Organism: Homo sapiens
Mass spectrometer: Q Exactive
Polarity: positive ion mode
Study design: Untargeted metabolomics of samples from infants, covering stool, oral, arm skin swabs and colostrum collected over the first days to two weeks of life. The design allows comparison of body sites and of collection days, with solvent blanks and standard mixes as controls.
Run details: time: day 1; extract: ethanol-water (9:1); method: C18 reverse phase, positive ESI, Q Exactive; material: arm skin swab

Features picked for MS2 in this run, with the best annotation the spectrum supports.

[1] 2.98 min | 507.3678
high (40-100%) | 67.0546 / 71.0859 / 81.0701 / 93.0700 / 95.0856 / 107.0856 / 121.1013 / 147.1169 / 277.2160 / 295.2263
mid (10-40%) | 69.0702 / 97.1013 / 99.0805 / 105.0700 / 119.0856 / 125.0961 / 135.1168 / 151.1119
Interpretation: The ion is C30H51O6+. (p = 0.98).
Peak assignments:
  67.0546: C5H7+
  69.0702: C5H9+
  71.0859: C5H11+
  81.0701: C6H9+
  93.0700: C7H9+
  95.0856: C7H11+
  97.1013: C7H13+
  99.0805: C6H11O+
  105.0700: C8H9+
  107.0856: C8H11+
  119.0856: C9H11+
  135.1168: C10H15+
  147.1169: C11H15+
  151.1119: C10H15O+
  277.2160: C18H29O2+
  295.2263: C18H31O3+

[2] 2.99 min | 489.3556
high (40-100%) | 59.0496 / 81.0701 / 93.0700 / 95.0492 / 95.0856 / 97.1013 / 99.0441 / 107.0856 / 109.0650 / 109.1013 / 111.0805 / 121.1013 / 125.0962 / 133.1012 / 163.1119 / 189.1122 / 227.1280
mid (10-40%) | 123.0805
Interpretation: The ion is C30H49O5+. (p = 1.00).
Peak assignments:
  59.0496: C3H7O+
  81.0701: C6H9+
  93.0700: C7H9+
  95.0492: C6H7O+
  95.0856: C7H11+
  97.1013: C7H13+
  99.0441: C5H7O2+
  107.0856: C8H11+
  109.0650: C7H9O+
  109.1013: C8H13+
  111.0805: C7H11O+
  133.1012: C10H13+
  163.1119: C11H15O+
  189.1122: C9H17O4+
  227.1280: C12H19O4+

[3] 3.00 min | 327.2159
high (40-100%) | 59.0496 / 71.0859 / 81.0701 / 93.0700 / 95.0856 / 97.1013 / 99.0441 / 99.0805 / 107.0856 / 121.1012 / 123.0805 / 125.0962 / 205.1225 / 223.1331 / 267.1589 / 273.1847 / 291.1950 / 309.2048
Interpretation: The ion is C18H31O5+. (p = 1.00).
Peak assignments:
  59.0496: C3H7O+
  71.0859: C5H11+
  81.0701: C6H9+
  93.0700: C7H9+
  95.0856: C7H11+
  97.1013: C7H13+
  99.0441: C5H7O2+
  99.0805: C6H11O+
  107.0856: C8H11+
  223.1331: C13H19O3+
  267.1589: C15H23O4+ loss of C3H8O
  273.1847: C18H25O2+ loss of 3 H2O
  291.1950: C18H27O3+ loss of 2 H2O
  309.2048: C18H29O4+ loss of H2O
